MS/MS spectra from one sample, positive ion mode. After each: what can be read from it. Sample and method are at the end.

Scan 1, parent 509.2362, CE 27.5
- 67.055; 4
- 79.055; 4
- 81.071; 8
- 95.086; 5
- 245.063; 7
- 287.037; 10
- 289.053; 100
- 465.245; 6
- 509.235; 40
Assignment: Ion C24H38NaO10+, likely [M+Na]+ of C24H38O10; structure open.
Annotated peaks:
- m/z 67.055 C5H7+
- m/z 79.055 C6H7+
- m/z 81.071 C6H9+
- m/z 95.086 C7H11+
- m/z 245.063 C8H14NaO7+
- m/z 287.037 C9H12NaO9+
- m/z 289.053 C9H14NaO9+
- m/z 465.245 C23H38NaO8+ loss of CO2
- m/z 509.235 C24H38NaO10+ (precursor)

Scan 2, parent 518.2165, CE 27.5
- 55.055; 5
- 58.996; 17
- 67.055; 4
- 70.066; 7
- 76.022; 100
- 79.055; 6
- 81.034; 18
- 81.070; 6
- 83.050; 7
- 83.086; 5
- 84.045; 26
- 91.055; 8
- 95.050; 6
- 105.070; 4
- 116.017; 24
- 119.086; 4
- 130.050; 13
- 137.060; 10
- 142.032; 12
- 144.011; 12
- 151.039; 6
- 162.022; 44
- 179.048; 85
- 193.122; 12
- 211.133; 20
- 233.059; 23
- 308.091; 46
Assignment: Ion C22H36N3O9S+, likely [M+H]+ of C22H35N3O9S; structure open. Class: Carboxylic acids and derivatives.
Annotated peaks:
- m/z 55.055 C4H7+
- m/z 58.996 C2H3S+
- m/z 67.055 C5H7+
- m/z 70.066 C4H8N+
- m/z 76.022 C2H6NS+
- m/z 79.055 C6H7+
- m/z 81.034 C5H5O+
- m/z 81.070 C6H9+
- m/z 83.050 C5H7O+
- m/z 83.086 C6H11+
- m/z 84.045 C4H6NO+
- m/z 91.055 C7H7+
- m/z 95.050 C6H7O+
- m/z 105.070 C8H9+
- m/z 116.017 C4H6NOS+
- m/z 119.086 C9H11+
- m/z 130.050 C5H8NO3+
- m/z 137.060 C8H9O2+
- m/z 142.032 C6H8NOS+
- m/z 144.011 C5H6NO2S+
- m/z 151.039 C8H7O3+
- m/z 162.022 C5H8NO3S+
- m/z 193.122 C12H17O2+
- m/z 211.133 C12H19O3+
- m/z 308.091 C10H18N3O6S+

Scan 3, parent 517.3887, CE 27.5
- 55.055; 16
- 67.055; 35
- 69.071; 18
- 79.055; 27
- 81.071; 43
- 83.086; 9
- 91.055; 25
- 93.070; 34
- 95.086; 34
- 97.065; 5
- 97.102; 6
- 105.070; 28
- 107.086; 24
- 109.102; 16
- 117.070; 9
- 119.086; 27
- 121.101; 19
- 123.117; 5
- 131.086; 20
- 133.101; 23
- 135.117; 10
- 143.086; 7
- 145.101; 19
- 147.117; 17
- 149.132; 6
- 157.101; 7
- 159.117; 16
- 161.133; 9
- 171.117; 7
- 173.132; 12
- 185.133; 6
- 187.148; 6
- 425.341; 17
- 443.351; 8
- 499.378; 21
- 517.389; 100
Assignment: Composition C32H53O5+; not identified further.
Annotated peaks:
- m/z 55.055 C4H7+
- m/z 67.055 C5H7+
- m/z 69.071 C5H9+
- m/z 79.055 C6H7+
- m/z 81.071 C6H9+
- m/z 83.086 C6H11+
- m/z 91.055 C7H7+
- m/z 93.070 C7H9+
- m/z 95.086 C7H11+
- m/z 97.065 C6H9O+
- m/z 97.102 C7H13+
- m/z 105.070 C8H9+
- m/z 107.086 C8H11+
- m/z 109.102 C8H13+
- m/z 117.070 C9H9+
- m/z 119.086 C9H11+
- m/z 121.101 C9H13+
- m/z 123.117 C9H15+
- m/z 131.086 C10H11+
- m/z 133.101 C10H13+
- m/z 135.117 C10H15+
- m/z 143.086 C11H11+
- m/z 145.101 C11H13+
- m/z 147.117 C11H15+
- m/z 149.132 C11H17+
- m/z 157.101 C12H13+
- m/z 159.117 C12H15+
- m/z 161.133 C12H17+
- m/z 171.117 C13H15+
- m/z 173.132 C13H17+
- m/z 185.133 C14H17+
- m/z 187.148 C14H19+
- m/z 425.341 C29H45O2+ loss of C3H8O3
- m/z 443.351 C29H47O3+ loss of C3H6O2
- m/z 499.378 C32H51O4+ loss of H2O
- m/z 517.389 C32H53O5+ (precursor)

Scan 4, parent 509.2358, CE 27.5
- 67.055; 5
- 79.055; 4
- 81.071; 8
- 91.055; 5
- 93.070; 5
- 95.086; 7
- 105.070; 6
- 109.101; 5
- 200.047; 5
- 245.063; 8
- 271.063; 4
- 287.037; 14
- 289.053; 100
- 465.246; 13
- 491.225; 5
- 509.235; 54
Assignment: Ion C24H38NaO10+, likely [M+Na]+ of C24H38O10; structure open.
Annotated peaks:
- m/z 67.055 C5H7+
- m/z 79.055 C6H7+
- m/z 81.071 C6H9+
- m/z 91.055 C7H7+
- m/z 93.070 C7H9+
- m/z 95.086 C7H11+
- m/z 105.070 C8H9+
- m/z 109.101 C8H13+
- m/z 245.063 C8H14NaO7+
- m/z 287.037 C9H12NaO9+
- m/z 289.053 C9H14NaO9+
- m/z 465.246 C23H38NaO8+ loss of CO2
- m/z 491.225 C24H36NaO9+ loss of H2O
- m/z 509.235 C24H38NaO10+ (precursor)

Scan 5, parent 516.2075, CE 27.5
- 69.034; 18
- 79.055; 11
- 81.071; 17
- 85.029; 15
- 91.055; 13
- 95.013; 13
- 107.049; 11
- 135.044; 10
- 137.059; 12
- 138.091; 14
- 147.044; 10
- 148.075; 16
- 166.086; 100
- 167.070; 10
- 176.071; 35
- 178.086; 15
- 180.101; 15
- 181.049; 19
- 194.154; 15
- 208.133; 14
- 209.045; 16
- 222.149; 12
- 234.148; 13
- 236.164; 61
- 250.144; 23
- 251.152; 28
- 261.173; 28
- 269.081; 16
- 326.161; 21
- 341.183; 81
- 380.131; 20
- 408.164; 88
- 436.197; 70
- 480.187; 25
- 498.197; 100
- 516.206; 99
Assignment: Tentative composition C23H34NO12+.
Annotated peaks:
- m/z 69.034 C4H5O+
- m/z 79.055 C6H7+
- m/z 81.071 C6H9+
- m/z 85.029 C4H5O2+
- m/z 91.055 C7H7+
- m/z 95.013 C5H3O2+
- m/z 107.049 C7H7O+
- m/z 135.044 C8H7O2+
- m/z 137.059 C8H9O2+
- m/z 138.091 C8H12NO+
- m/z 147.044 C9H7O2+
- m/z 148.075 C9H10NO+
- m/z 166.086 C9H12NO2+
- m/z 167.070 C9H11O3+
- m/z 176.071 C10H10NO2+
- m/z 178.086 C10H12NO2+
- m/z 180.101 C10H14NO2+
- m/z 181.049 C9H9O4+
- m/z 194.154 C12H20NO+
- m/z 208.133 C12H18NO2+
- m/z 209.045 C10H9O5+
- m/z 222.149 C13H20NO2+
- m/z 234.148 C14H20NO2+
- m/z 236.164 C14H22NO2+
- m/z 250.144 C14H20NO3+
- m/z 251.152 C14H21NO3+•
- m/z 261.173 C16H23NO2+•
- m/z 269.081 C16H13O4+
- m/z 326.161 C16H24NO6+
- m/z 341.183 C17H27NO6+•
- m/z 380.131 C15H24O11+•
- m/z 408.164 C20H26NO8+
- m/z 436.197 C22H30NO8+ loss of CH4O4
- m/z 480.187 C23H30NO10+ loss of 2 H2O
- m/z 498.197 C23H32NO11+ loss of H2O
- m/z 516.206 C23H34NO12+ (precursor)

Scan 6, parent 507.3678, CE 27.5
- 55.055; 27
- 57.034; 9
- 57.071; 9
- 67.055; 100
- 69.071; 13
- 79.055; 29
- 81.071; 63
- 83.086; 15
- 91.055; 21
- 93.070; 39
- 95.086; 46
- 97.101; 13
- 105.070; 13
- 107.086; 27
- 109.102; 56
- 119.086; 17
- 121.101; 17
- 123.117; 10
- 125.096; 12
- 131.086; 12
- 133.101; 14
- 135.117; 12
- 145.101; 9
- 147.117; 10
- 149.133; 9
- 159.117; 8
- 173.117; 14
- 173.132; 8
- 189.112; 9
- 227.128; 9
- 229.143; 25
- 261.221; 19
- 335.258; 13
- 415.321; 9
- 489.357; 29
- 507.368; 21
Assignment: Composition C30H51O6+; not identified further.
Annotated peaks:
- m/z 55.055 C4H7+
- m/z 57.034 C3H5O+
- m/z 57.071 C4H9+
- m/z 67.055 C5H7+
- m/z 69.071 C5H9+
- m/z 79.055 C6H7+
- m/z 81.071 C6H9+
- m/z 83.086 C6H11+
- m/z 91.055 C7H7+
- m/z 93.070 C7H9+
- m/z 95.086 C7H11+
- m/z 97.101 C7H13+
- m/z 105.070 C8H9+
- m/z 107.086 C8H11+
- m/z 109.102 C8H13+
- m/z 119.086 C9H11+
- m/z 121.101 C9H13+
- m/z 123.117 C9H15+
- m/z 125.096 C8H13O+
- m/z 131.086 C10H11+
- m/z 133.101 C10H13+
- m/z 135.117 C10H15+
- m/z 145.101 C11H13+
- m/z 147.117 C11H15+
- m/z 149.133 C11H17+
- m/z 159.117 C12H15+
- m/z 173.117 C9H17O3+
- m/z 173.132 C13H17+
- m/z 189.112 C9H17O4+
- m/z 227.128 C12H19O4+
- m/z 229.143 C12H21O4+
- m/z 261.221 C18H29O+
- m/z 335.258 C21H35O3+
- m/z 415.321 C27H43O3+ loss of C3H8O3
- m/z 489.357 C30H49O5+ loss of H2O
- m/z 507.368 C30H51O6+ (precursor)

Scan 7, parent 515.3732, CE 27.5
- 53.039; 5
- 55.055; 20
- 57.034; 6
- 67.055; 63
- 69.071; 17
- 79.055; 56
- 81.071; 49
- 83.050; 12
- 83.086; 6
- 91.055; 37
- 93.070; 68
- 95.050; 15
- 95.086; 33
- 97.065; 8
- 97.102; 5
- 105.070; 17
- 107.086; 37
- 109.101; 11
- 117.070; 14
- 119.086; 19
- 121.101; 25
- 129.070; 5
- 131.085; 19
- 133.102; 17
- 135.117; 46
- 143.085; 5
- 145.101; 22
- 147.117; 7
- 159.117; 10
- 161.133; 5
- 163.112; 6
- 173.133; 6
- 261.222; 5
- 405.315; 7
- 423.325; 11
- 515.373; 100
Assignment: Composition C32H51O5+; not identified further.
Annotated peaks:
- m/z 53.039 C4H5+
- m/z 55.055 C4H7+
- m/z 57.034 C3H5O+
- m/z 67.055 C5H7+
- m/z 69.071 C5H9+
- m/z 79.055 C6H7+
- m/z 81.071 C6H9+
- m/z 83.050 C5H7O+
- m/z 83.086 C6H11+
- m/z 91.055 C7H7+
- m/z 93.070 C7H9+
- m/z 95.050 C6H7O+
- m/z 95.086 C7H11+
- m/z 97.065 C6H9O+
- m/z 97.102 C7H13+
- m/z 105.070 C8H9+
- m/z 107.086 C8H11+
- m/z 109.101 C8H13+
- m/z 117.070 C9H9+
- m/z 119.086 C9H11+
- m/z 121.101 C9H13+
- m/z 129.070 C10H9+
- m/z 131.085 C10H11+
- m/z 133.102 C10H13+
- m/z 135.117 C10H15+
- m/z 143.085 C11H11+
- m/z 145.101 C11H13+
- m/z 147.117 C11H15+
- m/z 159.117 C12H15+
- m/z 161.133 C12H17+
- m/z 163.112 C11H15O+
- m/z 173.133 C13H17+
- m/z 261.222 C18H29O+
- m/z 405.315 C29H41O+
- m/z 423.325 C29H43O2+ loss of C3H8O3
- m/z 515.373 C32H51O5+ (precursor)

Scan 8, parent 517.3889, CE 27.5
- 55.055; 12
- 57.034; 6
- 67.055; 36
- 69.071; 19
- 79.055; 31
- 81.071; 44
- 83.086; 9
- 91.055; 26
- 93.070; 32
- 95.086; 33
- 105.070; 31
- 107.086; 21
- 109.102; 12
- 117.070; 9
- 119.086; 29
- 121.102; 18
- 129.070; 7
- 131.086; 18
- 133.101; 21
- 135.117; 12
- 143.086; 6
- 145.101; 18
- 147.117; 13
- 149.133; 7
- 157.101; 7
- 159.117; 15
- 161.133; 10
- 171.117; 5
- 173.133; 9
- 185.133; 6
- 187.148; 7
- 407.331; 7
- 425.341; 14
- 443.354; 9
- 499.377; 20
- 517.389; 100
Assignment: Composition C32H53O5+; not identified further.
Annotated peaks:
- m/z 55.055 C4H7+
- m/z 57.034 C3H5O+
- m/z 67.055 C5H7+
- m/z 69.071 C5H9+
- m/z 79.055 C6H7+
- m/z 81.071 C6H9+
- m/z 83.086 C6H11+
- m/z 91.055 C7H7+
- m/z 93.070 C7H9+
- m/z 95.086 C7H11+
- m/z 105.070 C8H9+
- m/z 107.086 C8H11+
- m/z 109.102 C8H13+
- m/z 117.070 C9H9+
- m/z 119.086 C9H11+
- m/z 121.102 C9H13+
- m/z 129.070 C10H9+
- m/z 131.086 C10H11+
- m/z 133.101 C10H13+
- m/z 135.117 C10H15+
- m/z 143.086 C11H11+
- m/z 145.101 C11H13+
- m/z 147.117 C11H15+
- m/z 149.133 C11H17+
- m/z 157.101 C12H13+
- m/z 159.117 C12H15+
- m/z 161.133 C12H17+
- m/z 171.117 C13H15+
- m/z 173.133 C13H17+
- m/z 185.133 C14H17+
- m/z 187.148 C14H19+
- m/z 407.331 C29H43O+
- m/z 425.341 C29H45O2+ loss of C3H8O3
- m/z 499.377 C32H51O4+ loss of H2O
- m/z 517.389 C32H53O5+ (precursor)

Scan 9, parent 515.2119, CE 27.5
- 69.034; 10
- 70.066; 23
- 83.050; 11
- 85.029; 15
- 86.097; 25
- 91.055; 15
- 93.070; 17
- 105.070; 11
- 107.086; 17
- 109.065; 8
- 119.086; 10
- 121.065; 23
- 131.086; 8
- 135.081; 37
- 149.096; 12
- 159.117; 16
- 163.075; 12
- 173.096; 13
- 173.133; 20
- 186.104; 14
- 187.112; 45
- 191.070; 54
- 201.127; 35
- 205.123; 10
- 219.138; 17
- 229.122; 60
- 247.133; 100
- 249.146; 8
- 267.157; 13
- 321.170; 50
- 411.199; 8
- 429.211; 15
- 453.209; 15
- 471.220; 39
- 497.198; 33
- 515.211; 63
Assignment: Level 4: C24H34O12 | [M+H]+.
Annotated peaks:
- m/z 69.034 C4H5O+
- m/z 83.050 C5H7O+
- m/z 85.029 C4H5O2+
- m/z 91.055 C7H7+
- m/z 93.070 C7H9+
- m/z 105.070 C8H9+
- m/z 107.086 C8H11+
- m/z 109.065 C7H9O+
- m/z 119.086 C9H11+
- m/z 121.065 C8H9O+
- m/z 131.086 C10H11+
- m/z 135.081 C9H11O+
- m/z 149.096 C10H13O+
- m/z 159.117 C12H15+
- m/z 163.075 C10H11O2+
- m/z 173.096 C12H13O+
- m/z 173.133 C13H17+
- m/z 186.104 C13H14O+•
- m/z 187.112 C13H15O+
- m/z 191.070 C11H11O3+
- m/z 201.127 C14H17O+
- m/z 205.123 C13H17O2+
- m/z 219.138 C14H19O2+
- m/z 229.122 C15H17O2+
- m/z 247.133 C15H19O3+
- m/z 321.170 C18H25O5+
- m/z 429.211 C21H33O9+ loss of C3H2O3
- m/z 515.211 C24H35O12+ (precursor)

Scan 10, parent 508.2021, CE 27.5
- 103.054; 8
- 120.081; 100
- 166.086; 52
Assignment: Precursor ion composition C21H34NO13+; no structure assigned.
Annotated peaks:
- m/z 103.054 C8H7+
- m/z 166.086 C9H12NO2+

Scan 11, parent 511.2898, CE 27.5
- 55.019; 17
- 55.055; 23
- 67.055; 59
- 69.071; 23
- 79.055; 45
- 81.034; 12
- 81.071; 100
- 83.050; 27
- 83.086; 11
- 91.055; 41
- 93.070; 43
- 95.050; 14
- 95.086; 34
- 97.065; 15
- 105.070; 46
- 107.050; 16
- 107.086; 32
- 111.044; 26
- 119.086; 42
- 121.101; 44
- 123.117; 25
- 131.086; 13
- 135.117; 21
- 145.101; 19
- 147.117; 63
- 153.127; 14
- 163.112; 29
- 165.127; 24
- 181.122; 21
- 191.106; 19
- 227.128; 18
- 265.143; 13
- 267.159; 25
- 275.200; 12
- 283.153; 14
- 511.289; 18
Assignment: Composition C27H43O9+; not identified further.
Annotated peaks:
- m/z 55.019 C3H3O+
- m/z 55.055 C4H7+
- m/z 67.055 C5H7+
- m/z 69.071 C5H9+
- m/z 79.055 C6H7+
- m/z 81.034 C5H5O+
- m/z 81.071 C6H9+
- m/z 83.050 C5H7O+
- m/z 83.086 C6H11+
- m/z 91.055 C7H7+
- m/z 93.070 C7H9+
- m/z 95.050 C6H7O+
- m/z 95.086 C7H11+
- m/z 97.065 C6H9O+
- m/z 105.070 C8H9+
- m/z 107.050 C7H7O+
- m/z 107.086 C8H11+
- m/z 111.044 C6H7O2+
- m/z 119.086 C9H11+
- m/z 121.101 C9H13+
- m/z 123.117 C9H15+
- m/z 131.086 C10H11+
- m/z 135.117 C10H15+
- m/z 145.101 C11H13+
- m/z 147.117 C11H15+
- m/z 153.127 C10H17O+
- m/z 163.112 C11H15O+
- m/z 165.127 C11H17O+
- m/z 181.122 C11H17O2+
- m/z 191.106 C12H15O2+
- m/z 227.128 C12H19O4+
- m/z 265.143 C15H21O4+
- m/z 267.159 C15H23O4+
- m/z 275.200 C18H27O2+
- m/z 283.153 C15H23O5+
- m/z 511.289 C27H43O9+ (precursor)

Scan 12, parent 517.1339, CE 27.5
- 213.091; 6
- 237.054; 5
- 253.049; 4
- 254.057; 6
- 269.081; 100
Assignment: [M+H]+ of 6'-Malonyl Ononin (C25H24O12); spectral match. COc1ccc(-c2coc3cc(OC4OC(COC(=O)CC(=O)O)C(O)C(O)C4O)ccc3c2=O)cc1 Stereochemistry is not determined. Class: Isoflavonoids.
Annotated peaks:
- m/z 213.091 C14H13O2+
- m/z 237.054 C15H9O3+
- m/z 253.049 C15H9O4+
- m/z 269.081 C16H13O4+

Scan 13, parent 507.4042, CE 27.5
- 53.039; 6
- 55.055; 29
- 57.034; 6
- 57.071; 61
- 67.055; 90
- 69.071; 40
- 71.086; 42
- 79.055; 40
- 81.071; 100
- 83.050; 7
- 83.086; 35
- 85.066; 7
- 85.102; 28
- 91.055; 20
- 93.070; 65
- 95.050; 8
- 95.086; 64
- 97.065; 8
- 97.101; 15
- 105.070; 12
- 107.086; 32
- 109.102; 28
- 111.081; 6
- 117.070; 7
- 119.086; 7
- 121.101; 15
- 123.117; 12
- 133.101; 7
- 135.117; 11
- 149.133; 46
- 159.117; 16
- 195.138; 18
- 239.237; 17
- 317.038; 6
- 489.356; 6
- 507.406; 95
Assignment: Tentative composition C31H55O5+.
Annotated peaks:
- m/z 53.039 C4H5+
- m/z 55.055 C4H7+
- m/z 57.034 C3H5O+
- m/z 57.071 C4H9+
- m/z 67.055 C5H7+
- m/z 69.071 C5H9+
- m/z 71.086 C5H11+
- m/z 79.055 C6H7+
- m/z 81.071 C6H9+
- m/z 83.050 C5H7O+
- m/z 83.086 C6H11+
- m/z 85.066 C5H9O+
- m/z 85.102 C6H13+
- m/z 91.055 C7H7+
- m/z 93.070 C7H9+
- m/z 95.050 C6H7O+
- m/z 95.086 C7H11+
- m/z 97.065 C6H9O+
- m/z 97.101 C7H13+
- m/z 105.070 C8H9+
- m/z 107.086 C8H11+
- m/z 109.102 C8H13+
- m/z 111.081 C7H11O+
- m/z 117.070 C9H9+
- m/z 119.086 C9H11+
- m/z 121.101 C9H13+
- m/z 123.117 C9H15+
- m/z 133.101 C10H13+
- m/z 135.117 C10H15+
- m/z 149.133 C11H17+
- m/z 159.117 C12H15+
- m/z 195.138 C12H19O2+
- m/z 239.237 C16H31O+
- m/z 507.406 C31H55O5+ (precursor)

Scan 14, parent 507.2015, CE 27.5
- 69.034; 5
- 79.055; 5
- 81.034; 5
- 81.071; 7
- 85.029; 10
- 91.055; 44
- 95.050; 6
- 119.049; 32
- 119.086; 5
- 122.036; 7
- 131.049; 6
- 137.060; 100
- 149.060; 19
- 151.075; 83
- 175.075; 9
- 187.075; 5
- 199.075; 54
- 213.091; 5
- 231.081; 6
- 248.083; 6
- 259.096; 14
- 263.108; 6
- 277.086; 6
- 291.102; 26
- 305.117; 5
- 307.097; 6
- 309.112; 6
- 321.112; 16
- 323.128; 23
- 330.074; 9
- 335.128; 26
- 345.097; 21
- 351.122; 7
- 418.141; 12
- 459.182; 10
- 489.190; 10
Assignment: Ion C29H31O8+, likely [M+H]+ of C29H30O8; structure open.
Annotated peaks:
- m/z 69.034 C4H5O+
- m/z 79.055 C6H7+
- m/z 81.034 C5H5O+
- m/z 81.071 C6H9+
- m/z 85.029 C4H5O2+
- m/z 91.055 C7H7+
- m/z 95.050 C6H7O+
- m/z 119.049 C8H7O+
- m/z 119.086 C9H11+
- m/z 131.049 C9H7O+
- m/z 137.060 C8H9O2+
- m/z 149.060 C9H9O2+
- m/z 151.075 C9H11O2+
- m/z 175.075 C11H11O2+
- m/z 187.075 C12H11O2+
- m/z 199.075 C13H11O2+
- m/z 213.091 C14H13O2+
- m/z 231.081 C17H11O+
- m/z 259.096 C15H15O4+
- m/z 277.086 C18H13O3+
- m/z 291.102 C19H15O3+
- m/z 305.117 C20H17O3+
- m/z 307.097 C19H15O4+
- m/z 309.112 C19H17O4+
- m/z 321.112 C20H17O4+
- m/z 323.128 C20H19O4+
- m/z 335.128 C21H19O4+
- m/z 345.097 C18H17O7+
- m/z 351.122 C21H19O5+
- m/z 418.141 C25H22O6+•
- m/z 489.190 C29H29O7+ loss of H2O

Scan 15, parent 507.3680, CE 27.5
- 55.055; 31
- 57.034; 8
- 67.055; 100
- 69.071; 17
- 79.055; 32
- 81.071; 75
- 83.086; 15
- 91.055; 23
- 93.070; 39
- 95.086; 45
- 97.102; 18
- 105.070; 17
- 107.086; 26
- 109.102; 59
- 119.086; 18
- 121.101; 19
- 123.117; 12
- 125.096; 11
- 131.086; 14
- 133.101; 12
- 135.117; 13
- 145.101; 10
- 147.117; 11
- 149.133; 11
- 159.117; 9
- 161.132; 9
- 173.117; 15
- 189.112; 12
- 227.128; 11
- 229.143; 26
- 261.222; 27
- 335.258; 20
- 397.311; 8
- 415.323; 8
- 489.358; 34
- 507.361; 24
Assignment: Composition C30H51O6+; not identified further.
Annotated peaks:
- m/z 55.055 C4H7+
- m/z 57.034 C3H5O+
- m/z 67.055 C5H7+
- m/z 69.071 C5H9+
- m/z 79.055 C6H7+
- m/z 81.071 C6H9+
- m/z 83.086 C6H11+
- m/z 91.055 C7H7+
- m/z 93.070 C7H9+
- m/z 95.086 C7H11+
- m/z 97.102 C7H13+
- m/z 105.070 C8H9+
- m/z 107.086 C8H11+
- m/z 109.102 C8H13+
- m/z 119.086 C9H11+
- m/z 121.101 C9H13+
- m/z 123.117 C9H15+
- m/z 125.096 C8H13O+
- m/z 131.086 C10H11+
- m/z 133.101 C10H13+
- m/z 135.117 C10H15+
- m/z 145.101 C11H13+
- m/z 147.117 C11H15+
- m/z 149.133 C11H17+
- m/z 159.117 C12H15+
- m/z 161.132 C12H17+
- m/z 173.117 C9H17O3+
- m/z 189.112 C9H17O4+
- m/z 227.128 C12H19O4+
- m/z 229.143 C12H21O4+
- m/z 261.222 C18H29O+
- m/z 335.258 C21H35O3+
- m/z 397.311 C27H41O2+
- m/z 489.358 C30H49O5+ loss of H2O

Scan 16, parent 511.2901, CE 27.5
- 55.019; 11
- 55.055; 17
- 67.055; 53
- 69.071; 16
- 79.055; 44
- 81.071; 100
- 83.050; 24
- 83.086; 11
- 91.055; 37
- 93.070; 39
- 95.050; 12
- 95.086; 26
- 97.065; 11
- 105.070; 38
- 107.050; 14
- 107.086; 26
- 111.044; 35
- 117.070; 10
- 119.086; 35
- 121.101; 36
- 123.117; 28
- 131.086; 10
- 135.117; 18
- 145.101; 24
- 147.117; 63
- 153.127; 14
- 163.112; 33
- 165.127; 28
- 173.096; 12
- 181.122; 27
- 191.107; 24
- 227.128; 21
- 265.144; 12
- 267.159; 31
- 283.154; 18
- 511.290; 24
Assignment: Composition C27H43O9+; not identified further.
Annotated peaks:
- m/z 55.019 C3H3O+
- m/z 55.055 C4H7+
- m/z 67.055 C5H7+
- m/z 69.071 C5H9+
- m/z 79.055 C6H7+
- m/z 81.071 C6H9+
- m/z 83.050 C5H7O+
- m/z 83.086 C6H11+
- m/z 91.055 C7H7+
- m/z 93.070 C7H9+
- m/z 95.050 C6H7O+
- m/z 95.086 C7H11+
- m/z 97.065 C6H9O+
- m/z 105.070 C8H9+
- m/z 107.050 C7H7O+
- m/z 107.086 C8H11+
- m/z 111.044 C6H7O2+
- m/z 117.070 C9H9+
- m/z 119.086 C9H11+
- m/z 121.101 C9H13+
- m/z 123.117 C9H15+
- m/z 131.086 C10H11+
- m/z 135.117 C10H15+
- m/z 145.101 C11H13+
- m/z 147.117 C11H15+
- m/z 153.127 C10H17O+
- m/z 163.112 C11H15O+
- m/z 165.127 C11H17O+
- m/z 173.096 C12H13O+
- m/z 181.122 C11H17O2+
- m/z 191.107 C12H15O2+
- m/z 227.128 C12H19O4+
- m/z 265.144 C15H21O4+
- m/z 267.159 C15H23O4+
- m/z 283.154 C15H23O5+
- m/z 511.290 C27H43O9+ (precursor)

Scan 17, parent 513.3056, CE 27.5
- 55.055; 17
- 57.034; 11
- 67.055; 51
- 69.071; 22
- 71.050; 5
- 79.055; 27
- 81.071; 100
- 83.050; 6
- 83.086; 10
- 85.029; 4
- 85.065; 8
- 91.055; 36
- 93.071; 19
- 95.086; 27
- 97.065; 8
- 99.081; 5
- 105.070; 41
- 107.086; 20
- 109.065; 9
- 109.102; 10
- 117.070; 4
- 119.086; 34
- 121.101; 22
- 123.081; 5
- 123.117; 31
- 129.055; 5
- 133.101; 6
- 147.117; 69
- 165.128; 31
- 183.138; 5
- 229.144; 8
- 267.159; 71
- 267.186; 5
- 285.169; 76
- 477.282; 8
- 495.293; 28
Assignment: Composition C27H45O9+; not identified further.
Annotated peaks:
- m/z 55.055 C4H7+
- m/z 57.034 C3H5O+
- m/z 67.055 C5H7+
- m/z 69.071 C5H9+
- m/z 71.050 C4H7O+
- m/z 79.055 C6H7+
- m/z 81.071 C6H9+
- m/z 83.050 C5H7O+
- m/z 83.086 C6H11+
- m/z 85.029 C4H5O2+
- m/z 85.065 C5H9O+
- m/z 91.055 C7H7+
- m/z 93.071 C7H9+
- m/z 95.086 C7H11+
- m/z 97.065 C6H9O+
- m/z 99.081 C6H11O+
- m/z 105.070 C8H9+
- m/z 107.086 C8H11+
- m/z 109.065 C7H9O+
- m/z 109.102 C8H13+
- m/z 117.070 C9H9+
- m/z 119.086 C9H11+
- m/z 121.101 C9H13+
- m/z 123.081 C8H11O+
- m/z 123.117 C9H15+
- m/z 129.055 C6H9O3+
- m/z 133.101 C10H13+
- m/z 147.117 C11H15+
- m/z 165.128 C11H17O+
- m/z 183.138 C11H19O2+
- m/z 229.144 C12H21O4+
- m/z 267.159 C15H23O4+
- m/z 285.169 C15H25O5+

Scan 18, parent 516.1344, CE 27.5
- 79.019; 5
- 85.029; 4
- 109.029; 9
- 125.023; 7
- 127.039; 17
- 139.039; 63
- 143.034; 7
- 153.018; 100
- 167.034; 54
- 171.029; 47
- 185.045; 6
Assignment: Ion C21H26NO14+, likely [M+NH4]+ of C21H22O14; structure open.
Annotated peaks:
- m/z 79.019 C5H3O+
- m/z 85.029 C4H5O2+
- m/z 109.029 C6H5O2+
- m/z 125.023 C6H5O3+
- m/z 127.039 C6H7O3+
- m/z 139.039 C7H7O3+
- m/z 143.034 C6H7O4+
- m/z 153.018 C7H5O4+
- m/z 167.034 C8H7O4+
- m/z 171.029 C7H7O5+
- m/z 185.045 C8H9O5+

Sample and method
Species named by the depositors: Sesbania cannabina
Instrument: Q Exactive
Study: Reference metabolome of Sesbania cannabina, several tissues, redundant spectra removed
